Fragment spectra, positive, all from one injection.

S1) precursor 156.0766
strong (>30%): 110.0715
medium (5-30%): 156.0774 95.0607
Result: [M+H]+ of C6H9N3O2: histidine, NC(Cc1c[nH]cn1)C(=O)O. RT 204 s. Collision energy 32.
Candidates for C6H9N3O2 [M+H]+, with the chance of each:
0.90 histidine, NC(Cc1c[nH]cn1)C(=O)O
0.10 not listed
Peaks:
156.0774 C6H10N3O2+ (precursor)
110.0715 C5H8N3+ histidine immonium
95.0607 C5H7N2+ (loss of CH3NO2)

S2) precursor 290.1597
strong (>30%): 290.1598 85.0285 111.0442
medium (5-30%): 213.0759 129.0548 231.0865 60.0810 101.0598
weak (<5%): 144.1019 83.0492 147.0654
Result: CAR 6:1;O2, C13H23NO6, [M+H]+ (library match). Only the carbons, unsaturation and extra oxygens of the chain are known. Belongs to acylcarnitine. RT 210 s. Collision energy 32.
Peaks:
290.1598 C13H24NO6+ (precursor)
231.0865 C10H15O6+ (loss of C3H9N)
213.0759 C10H13O5+ (loss of C3H11NO)
144.1019 C7H14NO2+ (loss of C6H10O4)
129.0548 C6H9O3+ (loss of C7H15NO3)
111.0442 C6H7O2+ (loss of C7H17NO4)
101.0598 C5H9O2+ (loss of C8H15NO4)
85.0285 C4H5O2+
83.0492 C5H7O+
60.0810 C3H10N+

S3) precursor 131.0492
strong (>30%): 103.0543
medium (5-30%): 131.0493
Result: The ion is C9H7O+. RT 201 s. Collision energy 32.
Candidates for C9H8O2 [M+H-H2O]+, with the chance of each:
0.30 Cinnamic acid, O=C(O)C=Cc1ccccc1
0.70 not listed
Peaks:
131.0493 C9H7O+ (precursor)
103.0543 C8H7+ (loss of CO)

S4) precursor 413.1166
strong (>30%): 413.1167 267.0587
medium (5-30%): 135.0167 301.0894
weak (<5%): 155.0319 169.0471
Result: C15H22N2NaO10+; most likely C15H22N2O10 as [M+Na]+. No structure assigned. Class: Pyrimidine nucleosides. RT 213 s. Collision energy 32.
Peaks:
413.1167 C15H22N2NaO10+ (precursor)
301.0894 C11H18NaO8+ (loss of C4H4N2O2)
267.0587 C9H12N2NaO6+ (loss of C6H10O4)
155.0319 C5H8NaO4+
135.0167 C4H4N2NaO2+

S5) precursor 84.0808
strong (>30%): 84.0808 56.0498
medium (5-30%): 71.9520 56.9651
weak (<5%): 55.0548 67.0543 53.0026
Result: The ion is C5H10N+. May be an in-source fragment. RT 205 s. Collision energy 32.
Peaks:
84.0808 C5H10N+ (precursor)
67.0543 C5H7+ (loss of NH3)
56.0498 C3H6N+ (loss of C2H4)
55.0548 C4H7+ (loss of CH3N)

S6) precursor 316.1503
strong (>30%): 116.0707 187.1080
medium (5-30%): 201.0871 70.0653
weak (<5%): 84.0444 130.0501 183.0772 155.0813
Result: C13H22N3O6+; most likely C13H21N3O6 as [M+H]+. No structure assigned. Class: Carboxylic acids and derivatives. RT 214 s. Collision energy 32.
Candidates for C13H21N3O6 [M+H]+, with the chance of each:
0.21 CC(NC(=O)CCC(N)C(=O)O)C(=O)N1CCCC1C(=O)O (in silico)
0.06 Glu-Ala-Pro, CC(NC(=O)C(N)CCC(=O)O)C(=O)N1CCCC1C(=O)O
0.73 not listed
Peaks:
201.0871 C8H13N2O4+ (loss of C5H9NO2)
187.1080 C8H15N2O3+ (loss of C5H7NO3)
130.0501 C5H8NO3+ (loss of C8H14N2O3)
116.0707 C5H10NO2+
84.0444 C4H6NO+
70.0653 C4H8N+

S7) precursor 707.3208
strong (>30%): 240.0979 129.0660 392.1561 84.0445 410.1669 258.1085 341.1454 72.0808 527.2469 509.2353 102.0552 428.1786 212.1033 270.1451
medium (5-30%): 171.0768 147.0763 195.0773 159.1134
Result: C27H47N8O14+; most likely C27H46N8O14 as [M+H]+. No structure assigned. Class: Polypeptides. RT 222 s. Collision energy 32.
Peaks:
428.1786 C17H26N5O8+
270.1451 C12H20N3O4+
258.1085 C10H16N3O5+
240.0979 C10H14N3O4+
212.1033 C9H14N3O3+
195.0773 C9H11N2O3+
171.0768 C7H11N2O3+
159.1134 C7H15N2O2+
147.0763 C5H11N2O3+
129.0660 C5H9N2O2+
102.0552 C4H8NO2+
84.0445 C4H6NO+
72.0808 C4H10N+

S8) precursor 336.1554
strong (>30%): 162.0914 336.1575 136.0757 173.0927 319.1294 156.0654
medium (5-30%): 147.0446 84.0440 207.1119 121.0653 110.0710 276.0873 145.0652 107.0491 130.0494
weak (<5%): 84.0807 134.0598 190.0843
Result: The ion is C16H22N3O5+. Class: Carboxylic acids and derivatives. RT 214 s. Collision energy 32.
Peaks:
336.1575 C16H22N3O5+ (precursor)
319.1294 C16H19N2O5+ (loss of NH3)
276.0873 C14H14NO5+ (loss of C2H8N2)
173.0927 C7H13N2O3+ (loss of C9H9NO2)
162.0914 C10H12NO+ (loss of C6H10N2O4)
156.0654 C7H10NO3+ (loss of C9H12N2O2)
147.0446 C9H7O2+ (loss of C7H15N3O3)
145.0652 C10H9O+ (loss of C6H13N3O4)
136.0757 C8H10NO+
134.0598 C8H8NO+
130.0494 C5H8NO3+
121.0653 C8H9O+
110.0710 C5H8N3+
107.0491 C7H7O+
84.0807 C5H10N+
84.0440 C4H6NO+

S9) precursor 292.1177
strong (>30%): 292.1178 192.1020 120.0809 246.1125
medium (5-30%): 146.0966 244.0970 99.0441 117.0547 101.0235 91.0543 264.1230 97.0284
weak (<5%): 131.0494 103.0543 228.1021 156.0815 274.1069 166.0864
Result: The ion is C15H18NO5+. RT 214 s. Collision energy 32.
Peaks:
292.1178 C15H18NO5+ (precursor)
274.1069 C15H16NO4+ (loss of H2O)
264.1230 C14H18NO4+ (loss of CO)
246.1125 C14H16NO3+ (loss of CH2O2)
244.0970 C14H14NO3+ (loss of CH4O2)
228.1021 C14H14NO2+ (loss of CH2O2 + H2O)
192.1020 C11H14NO2+ (loss of C4H4O3)
166.0864 C9H12NO2+ (loss of C6H6O3)
156.0815 C11H10N+ (loss of C4H8O5)
146.0966 C10H12N+ (loss of C5H6O5)
131.0494 C9H7O+ (loss of C6H11NO4)
120.0809 C8H10N+ (loss of C7H8O5)
117.0547 C5H9O3+ (loss of C10H9NO2)
103.0543 C8H7+ (loss of C7H11NO5)
101.0235 C4H5O3+ (loss of C11H13NO2)
99.0441 C5H7O2+ (loss of C10H11NO3)
97.0284 C5H5O2+ (loss of C10H13NO3)
91.0543 C7H7+

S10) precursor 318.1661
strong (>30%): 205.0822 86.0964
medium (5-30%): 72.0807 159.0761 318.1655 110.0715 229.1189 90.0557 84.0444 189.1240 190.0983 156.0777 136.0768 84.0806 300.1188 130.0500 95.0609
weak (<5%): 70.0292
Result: C13H24N3O6+; most likely C13H23N3O6 as [M+H]+. No structure assigned. Class: Carboxylic acids and derivatives. RT 208 s. Collision energy 32.
Candidates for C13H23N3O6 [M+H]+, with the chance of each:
0.07 Leu-Asp-Ala, CC(C)CC(N)C(=O)NC(CC(=O)O)C(=O)NC(C)C(=O)O
0.07 Ile-Asp-Ala, CCC(C)C(N)C(=O)NC(CC(=O)O)C(=O)NC(C)C(=O)O
0.86 not listed
Peaks:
318.1655 C13H24N3O6+ (precursor)
229.1189 C10H17N2O4+ (loss of C3H7NO2)
205.0822 C7H13N2O5+ (loss of C6H11NO)
190.0983 C10H12N3O+ (loss of C3H12O5)
189.1240 C8H17N2O3+ (loss of C5H7NO3)
159.0761 C6H11N2O3+ (loss of C7H13NO3)
156.0777 C6H10N3O2+ (loss of C7H14O4)
136.0768 C8H10NO+ (loss of C5H14N2O5)
130.0500 C5H8NO3+ (loss of C8H16N2O3)
110.0715 C5H8N3+
95.0609 C5H7N2+
90.0557 C3H8NO2+
86.0964 C5H12N+
84.0806 C5H10N+
84.0444 C4H6NO+
72.0807 C4H10N+
70.0292 C3H4NO+

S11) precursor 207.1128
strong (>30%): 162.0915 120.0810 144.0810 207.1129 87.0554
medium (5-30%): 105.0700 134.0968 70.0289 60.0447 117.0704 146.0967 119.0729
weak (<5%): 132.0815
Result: The ion is C11H15N2O2+. May be an in-source fragment. RT 224 s. Collision energy 32.
Peaks:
207.1129 C11H15N2O2+ (precursor)
162.0915 C10H12NO+ (loss of CH3NO)
146.0967 C10H12N+ (loss of CH3NO2)
144.0810 C10H10N+ (loss of CH5NO2)
134.0968 C9H12N+ (loss of C2H3NO2)
120.0810 C8H10N+ (loss of C3H5NO2)
117.0704 C9H9+ (loss of C2H6N2O2)
105.0700 C8H9+ (loss of C3H6N2O2)
87.0554 C3H7N2O+ (loss of C8H8O)
70.0289 C3H4NO+ (loss of C8H11NO)
60.0447 C2H6NO+ (loss of C9H9NO)

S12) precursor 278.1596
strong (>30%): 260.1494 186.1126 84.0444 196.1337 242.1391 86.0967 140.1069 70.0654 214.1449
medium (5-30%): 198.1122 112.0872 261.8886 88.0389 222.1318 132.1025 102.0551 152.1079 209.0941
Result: Unknown. RT 206 s. Collision energy 32.

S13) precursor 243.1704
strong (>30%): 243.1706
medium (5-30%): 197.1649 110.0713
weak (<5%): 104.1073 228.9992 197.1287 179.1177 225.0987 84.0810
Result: The ion is C12H23N2O3+. Class: Carboxylic acids and derivatives. RT 209 s. Collision energy 32.
Peaks:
243.1706 C12H23N2O3+ (precursor)
197.1649 C11H21N2O+ (loss of CH2O2)
197.1287 C10H17N2O2+ (loss of C2H6O)
179.1177 C10H15N2O+ (loss of C2H8O2)
104.1073 C5H14NO+ (loss of C7H9NO2)
84.0810 C5H10N+ (loss of C7H13NO3)

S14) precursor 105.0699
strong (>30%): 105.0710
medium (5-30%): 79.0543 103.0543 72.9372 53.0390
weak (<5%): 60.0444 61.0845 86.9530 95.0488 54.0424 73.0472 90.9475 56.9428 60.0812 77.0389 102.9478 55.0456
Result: The ion is C8H9+. RT 202 s. Collision energy 32.
Peaks:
105.0710 C8H9+ (precursor)
79.0543 C6H7+ (loss of C2H2)
77.0389 C6H5+ (loss of C2H4)
53.0390 C4H5+ (loss of C4H4)

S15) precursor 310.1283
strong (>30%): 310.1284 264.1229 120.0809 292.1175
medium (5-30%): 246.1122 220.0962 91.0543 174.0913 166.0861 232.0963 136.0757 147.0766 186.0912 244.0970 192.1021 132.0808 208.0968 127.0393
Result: The ion is C15H20NO6+. Class: Carboxylic acids and derivatives. RT 217 s. Collision energy 32.
Peaks:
310.1284 C15H20NO6+ (precursor)
292.1175 C15H18NO5+ (loss of H2O)
264.1229 C14H18NO4+ (loss of CH2O2)
246.1122 C14H16NO3+ (loss of CH2O2 + H2O)
244.0970 C14H14NO3+ (loss of CH6O3)
232.0963 C13H14NO3+ (loss of C2H6O3)
220.0962 C12H14NO3+ (loss of C3H6O3)
208.0968 C11H14NO3+ (loss of C4H6O3)
192.1021 C11H14NO2+ (loss of C4H6O4)
186.0912 C12H12NO+ (loss of C3H8O5)
174.0913 C11H12NO+ (loss of C4H8O5)
166.0861 C9H12NO2+ (loss of C6H8O4)
136.0757 C8H10NO+ (loss of C7H10O5)
132.0808 C9H10N+ (loss of C6H10O6)
127.0393 C6H7O3+ (loss of C9H13NO3)
120.0809 C8H10N+ (loss of C7H10O6)
91.0543 C7H7+

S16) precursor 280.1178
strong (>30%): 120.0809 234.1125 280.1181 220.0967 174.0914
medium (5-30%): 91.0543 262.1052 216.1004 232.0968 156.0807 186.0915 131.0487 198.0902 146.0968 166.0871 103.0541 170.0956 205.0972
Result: The ion is C14H18NO5+. Class: Carboxylic acids and derivatives. RT 221 s. Collision energy 32.
Peaks:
280.1181 C14H18NO5+ (precursor)
234.1125 C13H16NO3+ (loss of CH2O2)
232.0968 C13H14NO3+ (loss of CH4O2)
220.0967 C12H14NO3+ (loss of C2H4O2)
186.0915 C12H12NO+ (loss of C2H6O4)
174.0914 C11H12NO+ (loss of C3H6O4)
170.0956 C12H12N+ (loss of C2H6O5)
166.0871 C9H12NO2+ (loss of C5H6O3)
156.0807 C11H10N+ (loss of C3H8O5)
146.0968 C10H12N+ (loss of C4H6O5)
131.0487 C9H7O+ (loss of C5H11NO4)
120.0809 C8H10N+ (loss of C6H8O5)
103.0541 C8H7+ (loss of C6H11NO5)
91.0543 C7H7+ (loss of C7H11NO5)

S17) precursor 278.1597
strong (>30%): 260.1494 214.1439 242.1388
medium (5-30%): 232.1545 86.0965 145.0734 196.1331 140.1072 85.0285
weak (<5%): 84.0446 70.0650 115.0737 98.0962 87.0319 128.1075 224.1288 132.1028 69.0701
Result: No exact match. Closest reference: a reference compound, CC(C)CC(NC(C=O)C(O)C(O)C(O)CO)C(=O)O ([M+H]+ 294.1547), shifted by -15.9949 (-O). Ion C12H24NO6+, neutral C12H23NO6. Treat the relationship as a lead only. RT 218 s. Collision energy 32.
Peaks:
260.1494 C12H22NO5+ (loss of H2O)
242.1388 C12H20NO4+ (loss of 2 H2O)
232.1545 C11H22NO4+ (loss of CH2O2)
224.1288 C12H18NO3+ (loss of 3 H2O)
214.1439 C11H20NO3+ (loss of CH2O2 + H2O)
196.1331 C11H18NO2+ (loss of CH6O4)
140.1072 C8H14NO+ (loss of C4H10O5)
132.1028 C6H14NO2+ (loss of C6H10O4)
128.1075 C7H14NO+ (loss of C5H10O5)
86.0965 C5H12N+ (loss of C7H12O6)
85.0285 C4H5O2+ (loss of C8H19NO4)
84.0446 C4H6NO+ (loss of C8H18O5)

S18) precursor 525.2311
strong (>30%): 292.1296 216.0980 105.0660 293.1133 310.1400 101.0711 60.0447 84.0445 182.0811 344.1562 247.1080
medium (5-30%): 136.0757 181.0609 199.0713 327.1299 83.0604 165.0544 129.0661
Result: C22H33N6O9+; most likely C22H32N6O9 as [M+H]+. No structure assigned. Class: Polypeptides. RT 222 s. Collision energy 32.
Candidates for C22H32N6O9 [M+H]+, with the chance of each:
0.21 NC(=O)CCC(NC(=O)C(N)CO)C(=O)NC(CCC(N)=O)C(=O)NC(Cc1ccc(O)cc1)C(=O)O (in silico)
0.79 not listed
Peaks:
344.1562 C13H22N5O6+ (loss of C9H11NO3)
327.1299 C13H19N4O6+ (loss of C9H14N2O3)
310.1400 C14H20N3O5+
293.1133 C14H17N2O5+
292.1296 C14H18N3O4+
247.1080 C13H15N2O3+
216.0980 C8H14N3O4+
199.0713 C8H11N2O4+
182.0811 C9H12NO3+
181.0609 C8H9N2O3+
165.0544 C9H9O3+
136.0757 C8H10NO+
129.0661 C5H9N2O2+
105.0660 C3H9N2O2+
101.0711 C4H9N2O+
84.0445 C4H6NO+
83.0604 C4H7N2+
60.0447 C2H6NO+

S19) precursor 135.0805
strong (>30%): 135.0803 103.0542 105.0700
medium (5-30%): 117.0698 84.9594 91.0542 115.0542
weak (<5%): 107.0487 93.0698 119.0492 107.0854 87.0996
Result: The ion is C9H11O+. RT 202 s. Collision energy 32.
Peaks:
135.0803 C9H11O+ (precursor)
117.0698 C9H9+ (loss of H2O)
107.0487 C7H7O+ (loss of C2H4)
105.0700 C8H9+ (loss of CH2O)
103.0542 C8H7+ (loss of CH4O)
93.0698 C7H9+ (loss of C2H2O)
91.0542 C7H7+ (loss of C2H4O)

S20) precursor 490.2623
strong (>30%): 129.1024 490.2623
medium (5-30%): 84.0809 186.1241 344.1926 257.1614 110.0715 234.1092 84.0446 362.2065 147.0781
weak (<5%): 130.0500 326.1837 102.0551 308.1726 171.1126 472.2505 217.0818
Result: C19H36N7O8+; most likely C19H35N7O8 as [M+H]+. No structure assigned. Class: Polypeptides. RT 215 s. Collision energy 32.
Peaks:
490.2623 C19H36N7O8+ (precursor)
344.1926 C14H26N5O5+ (loss of C5H10N2O3)
257.1614 C11H21N4O3+
186.1241 C8H16N3O2+
130.0500 C5H8NO3+
129.1024 C6H13N2O+
110.0715 C5H8N3+
84.0809 C5H10N+
84.0446 C4H6NO+

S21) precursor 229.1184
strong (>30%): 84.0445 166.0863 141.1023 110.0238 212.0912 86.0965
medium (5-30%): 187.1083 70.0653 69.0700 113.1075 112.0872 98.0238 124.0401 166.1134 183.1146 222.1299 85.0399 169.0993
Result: The ion is C10H17N2O4+. Class: Carboxylic acids and derivatives. RT 208 s. Collision energy 32.
Candidates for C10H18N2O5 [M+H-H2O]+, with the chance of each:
0.25 Asp-Ile, CCC(C)C(NC(=O)C(N)CC(=O)O)C(=O)O
0.03 aspartylleucine, CC(C)CC(NC(=O)C(N)CC(=O)O)C(=O)O
0.72 not listed
Peaks:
212.0912 C10H14NO4+ (loss of NH3)
187.1083 C8H15N2O3+ (loss of C2H2O)
166.0863 C9H12NO2+ (loss of CH5NO2)
141.1023 C7H13N2O+ (loss of C3H4O3)
124.0401 C6H6NO2+ (loss of C4H11NO2)
113.1075 C6H13N2+ (loss of C4H4O4)
110.0238 C5H4NO2+ (loss of C5H13NO2)
98.0238 C4H4NO2+ (loss of C6H13NO2)
86.0965 C5H12N+ (loss of C5H5NO4)
85.0399 C3H5N2O+ (loss of C7H12O3)
84.0445 C4H6NO+ (loss of C6H11NO3)
70.0653 C4H8N+ (loss of C6H9NO4)
69.0700 C5H9+ (loss of C5H8N2O4)

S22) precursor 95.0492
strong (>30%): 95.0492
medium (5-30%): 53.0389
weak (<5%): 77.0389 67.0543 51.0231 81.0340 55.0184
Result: The ion is C6H7O+. RT 202 s. Collision energy 32.
Peaks:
95.0492 C6H7O+ (precursor)
81.0340 C5H5O+ (loss of CH2)
77.0389 C6H5+ (loss of H2O)
67.0543 C5H7+ (loss of CO)
55.0184 C3H3O+ (loss of C3H4)
53.0389 C4H5+ (loss of C2H2O)
51.0231 C4H3+ (loss of C2H4O)

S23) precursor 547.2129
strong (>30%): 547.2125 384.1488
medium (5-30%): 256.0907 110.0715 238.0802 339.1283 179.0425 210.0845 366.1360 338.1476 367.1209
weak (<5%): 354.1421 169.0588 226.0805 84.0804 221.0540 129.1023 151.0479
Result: C22H32N6NaO9+; most likely C22H32N6O9 as [M+Na]+. No structure assigned. Class: Polypeptides. Another ion of the same compound would help confirm this. RT 223 s. Collision energy 32.
Peaks:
547.2125 C22H32N6NaO9+ (precursor)
384.1488 C13H23N5NaO7+ (loss of C9H9NO2)
367.1209 C10H19N6O9+ (loss of C12H13Na)
339.1283 C12H20N4NaO6+
338.1476 C17H21N3NaO3+
256.0907 C8H15N3NaO5+
238.0802 C8H13N3NaO4+
226.0805 C7H13N3NaO4+
179.0425 C6H8N2NaO3+
169.0588 C5H10N2NaO3+
151.0479 C5H8N2NaO2+
129.1023 C6H13N2O+
110.0715 C5H8N3+
84.0804 C5H10N+

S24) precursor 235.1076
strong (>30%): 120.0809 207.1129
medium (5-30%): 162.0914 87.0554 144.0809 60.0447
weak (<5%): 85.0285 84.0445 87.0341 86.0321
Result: The ion is C12H15N2O3+. Class: Carboxylic acids and derivatives. May be an in-source fragment. RT 224 s. Collision energy 32.
Peaks:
207.1129 C11H15N2O2+ (loss of CO)
162.0914 C10H12NO+ (loss of C2H3NO2)
144.0809 C10H10N+ (loss of C2H5NO3)
120.0809 C8H10N+ (loss of C4H5NO3)
87.0554 C3H7N2O+ (loss of C9H8O2)
85.0285 C4H5O2+ (loss of C8H10N2O)
60.0447 C2H6NO+ (loss of C10H9NO2)

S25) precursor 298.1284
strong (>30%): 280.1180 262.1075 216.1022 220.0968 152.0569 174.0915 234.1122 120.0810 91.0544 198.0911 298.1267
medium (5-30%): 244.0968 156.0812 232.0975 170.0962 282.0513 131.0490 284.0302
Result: Level 3: related to the [M+H]+ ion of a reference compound, O=CC(NC(Cc1ccccc1)C(=O)O)C(O)C(O)C(O)CO, with -CH2O (-30.0106 Da). That gives C14H19NO6 ([M+H]+). The scaffold is a hypothesis. RT 220 s. Collision energy 32.
Peaks:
298.1267 C14H20NO6+ (precursor)
280.1180 C14H18NO5+ (loss of H2O)
262.1075 C14H16NO4+ (loss of 2 H2O)
244.0968 C14H14NO3+ (loss of 3 H2O)
234.1122 C13H16NO3+ (loss of CH2O2 + H2O)
232.0975 C13H14NO3+ (loss of CH6O3)
220.0968 C12H14NO3+ (loss of C2H6O3)
216.1022 C13H14NO2+ (loss of CH6O4)
198.0911 C13H12NO+ (loss of CH8O5)
174.0915 C11H12NO+ (loss of C3H8O5)
170.0962 C12H12N+ (loss of C2H8O6)
156.0812 C11H10N+ (loss of C3H10O6)
131.0490 C9H7O+ (loss of C5H13NO5)
120.0810 C8H10N+ (loss of C6H10O6)
91.0544 C7H7+

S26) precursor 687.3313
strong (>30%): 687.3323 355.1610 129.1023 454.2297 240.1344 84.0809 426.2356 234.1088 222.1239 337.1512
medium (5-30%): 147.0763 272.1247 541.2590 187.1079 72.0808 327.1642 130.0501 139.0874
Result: The ion is C28H47N8O12+. RT 212 s. Collision energy 32.
Peaks:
687.3323 C28H47N8O12+ (precursor)
541.2590 C18H37N8O11+ (loss of C10H10O)
426.2356 C19H32N5O6+
272.1247 C11H18N3O5+
240.1344 C11H18N3O3+
234.1088 C8H16N3O5+
222.1239 C11H16N3O2+
187.1079 C8H15N2O3+
147.0763 C5H11N2O3+
139.0874 C7H11N2O+
130.0501 C5H8NO3+
129.1023 C6H13N2O+
84.0809 C5H10N+
72.0808 C4H10N+

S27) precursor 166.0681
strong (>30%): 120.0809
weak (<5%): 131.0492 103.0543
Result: The ion is C9H12NS+. RT 203 s. Collision energy 32.
Peaks:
120.0809 C8H10N+ (loss of CH2S)

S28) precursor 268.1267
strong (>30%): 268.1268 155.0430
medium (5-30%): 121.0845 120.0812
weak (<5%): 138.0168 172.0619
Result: C10H19N3NaO4+; most likely C10H19N3O4 as [M+Na]+. No structure assigned. Class: Carboxylic acids and derivatives. RT 207 s. Collision energy 32.
Peaks:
268.1268 C10H19N3NaO4+ (precursor)
155.0430 C4H8N2NaO3+ (loss of C6H11NO)
138.0168 C4H5NNaO3+ (loss of C6H14N2O)
120.0812 C8H10N+ (loss of C2H9N2NaO4)

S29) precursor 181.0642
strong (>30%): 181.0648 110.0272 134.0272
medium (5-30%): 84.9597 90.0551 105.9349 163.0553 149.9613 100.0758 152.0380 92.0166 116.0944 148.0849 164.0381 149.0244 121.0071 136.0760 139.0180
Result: C5H13N2O3S+; most likely C5H12N2O3S as [M+H]+. No structure assigned. RT 220 s. Collision energy 32.
Candidates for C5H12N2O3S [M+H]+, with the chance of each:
0.15 NCCC(=O)NCCS(=O)O (in silico)
0.85 not listed
Peaks:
181.0648 C5H13N2O3S+ (precursor)
164.0381 C5H10NO3S+ (loss of NH3)
152.0380 C4H10NO3S+ (loss of CH3N)
139.0180 C2H7N2O3S+ (loss of C3H6)
134.0272 C4H8NO2S+ (loss of CH5NO)
121.0071 C2H5N2O2S+ (loss of C3H8O)
110.0272 C2H8NO2S+ (loss of C3H5NO)
100.0758 C5H10NO+ (loss of H3NO2S)
92.0166 C2H6NOS+ (loss of C3H7NO2)
90.0551 C3H8NO2+ (loss of C2H5NOS)

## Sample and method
Species: Homo sapiens
Mass spectrometer: Thermo Q Exactive HF-X Orbitrap
Birth outcome: Not-live birth
Clinical group: low semen quality
Material: seminal plasma
This injection: seminal quality: LSQ
Study: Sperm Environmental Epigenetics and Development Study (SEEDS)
